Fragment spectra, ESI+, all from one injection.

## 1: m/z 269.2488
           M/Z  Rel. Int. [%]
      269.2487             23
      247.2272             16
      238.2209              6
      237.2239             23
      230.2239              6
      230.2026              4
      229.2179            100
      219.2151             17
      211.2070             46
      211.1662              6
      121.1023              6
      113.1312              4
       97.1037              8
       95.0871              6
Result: Ion formula C17H33O2+; adduct and structure open. Retention time: 419 s.
Peak assignments: 95.0871 = C7H11+; 113.1312 = C8H17+; 121.1023 = C9H13+; 211.2070 = C14H27O+ (loss of C3H6O); 229.2179 = C14H29O2+ (loss of C3H4); 237.2239 = C16H29O+ (loss of CH4O); 269.2487 = precursor

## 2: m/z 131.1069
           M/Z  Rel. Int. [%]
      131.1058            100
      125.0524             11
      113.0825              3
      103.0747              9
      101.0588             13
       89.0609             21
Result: C7H15O2+; most likely C7H14O2 as [M+H]+. No structure assigned. Retention time: 244 s.
Candidates for C7H14O2 [M+H]+, with the chance of each: Methyl hexanoate, CCCCCC(=O)OC, p=41%; pentyl acetate, CCCCCOC(C)=O, p=18%; Ethyl isovalerate, CCOC(=O)CC(C)C, p=8%; other, p=33%
Peak assignments: 101.0588 = C5H9O2+ (loss of C2H6); 103.0747 = C5H11O2+ (loss of C2H4); 131.1058 = precursor

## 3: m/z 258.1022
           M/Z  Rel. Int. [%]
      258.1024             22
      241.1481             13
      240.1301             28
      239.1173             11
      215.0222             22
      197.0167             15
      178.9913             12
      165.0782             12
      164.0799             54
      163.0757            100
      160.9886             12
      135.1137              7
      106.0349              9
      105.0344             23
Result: Not annotated. Retention time: 241 s.

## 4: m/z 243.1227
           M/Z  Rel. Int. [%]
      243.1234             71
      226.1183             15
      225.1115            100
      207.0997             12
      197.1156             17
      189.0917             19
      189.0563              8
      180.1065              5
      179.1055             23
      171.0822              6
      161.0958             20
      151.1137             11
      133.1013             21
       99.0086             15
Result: Ion formula C12H19O5+; adduct and structure open. Retention time: 210 s.
Peak assignments: 99.0086 = C4H3O3+; 133.1013 = C10H13+; 161.0958 = C11H13O+ (loss of CH6O4); 171.0822 = C12H11O+ (loss of H8O4); 179.1055 = C11H15O2+ (loss of CH2O2 + H2O); 189.0917 = C12H13O2+ (loss of 3 H2O); 197.1156 = C11H17O3+ (loss of CH2O2); 207.0997 = C12H15O3+ (loss of 2 H2O); 225.1115 = C12H17O4+ (loss of H2O); 243.1234 = precursor

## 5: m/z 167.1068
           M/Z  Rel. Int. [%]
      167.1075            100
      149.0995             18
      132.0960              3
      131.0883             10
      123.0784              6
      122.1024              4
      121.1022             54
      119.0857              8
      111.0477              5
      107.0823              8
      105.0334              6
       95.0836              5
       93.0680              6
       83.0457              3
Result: C10H15O2+; most likely C10H14O2 as [M+H]+. No structure assigned. Retention time: 200 s.
Candidates for C10H14O2 [M+H]+, with the chance of each: Nepetalactone, CC1=COC(=O)C2C(C)CCC12, p=32%; C=C(C)C1CC(=O)C2(C)OC2C1, p=11%; Wine lactone, CC1=CC2OC(=O)C(C)C2CC1, p=4%; other, p=53%
Peak assignments: 105.0334 = C7H5O+ (loss of C3H10O); 119.0857 = C9H11+ (loss of CH4O2); 121.1022 = C9H13+ (loss of CH2O2); 167.1075 = precursor

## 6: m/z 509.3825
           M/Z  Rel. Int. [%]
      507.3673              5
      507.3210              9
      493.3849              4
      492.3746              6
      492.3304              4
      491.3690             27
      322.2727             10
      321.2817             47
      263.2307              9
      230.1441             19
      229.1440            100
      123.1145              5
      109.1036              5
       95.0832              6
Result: C30H53O6+; most likely C30H52O6 as [M+H]+. No structure assigned. Likely class: Fatty Acyls. Retention time: 436 s.
Peak assignments: 229.1440 = C12H21O4+; 321.2817 = C21H37O2+; 491.3690 = C30H51O5+ (loss of H2O)

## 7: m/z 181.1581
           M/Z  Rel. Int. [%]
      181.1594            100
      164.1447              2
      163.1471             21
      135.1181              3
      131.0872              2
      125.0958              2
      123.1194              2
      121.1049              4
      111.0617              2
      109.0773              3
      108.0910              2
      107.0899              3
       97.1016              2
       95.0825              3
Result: C12H21O+; most likely C12H20O as [M+H]+. No structure assigned. Retention time: 354 s.
Peak assignments: 97.1016 = C7H13+ (loss of C5H8O); 125.0958 = C8H13O+ (loss of C4H8); 135.1181 = C10H15+ (loss of C2H6O); 163.1471 = C12H19+ (loss of H2O); 181.1594 = precursor

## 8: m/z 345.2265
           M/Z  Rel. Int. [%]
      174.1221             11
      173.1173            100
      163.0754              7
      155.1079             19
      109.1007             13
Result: Ion formula C18H33O6+; adduct and structure open. Retention time: 199 s.
Peak assignments: 109.1007 = C8H13+; 155.1079 = C9H15O2+; 163.0754 = C10H11O2+; 173.1173 = C9H17O3+

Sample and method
Organism or sample type: Homo sapiens
Acquired on: maXis
Treatment: decomposition of donor body outdoors
Material: skin swab
Method: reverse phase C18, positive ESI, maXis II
Clinical group: deceased
Extract: 80% methanol
Project: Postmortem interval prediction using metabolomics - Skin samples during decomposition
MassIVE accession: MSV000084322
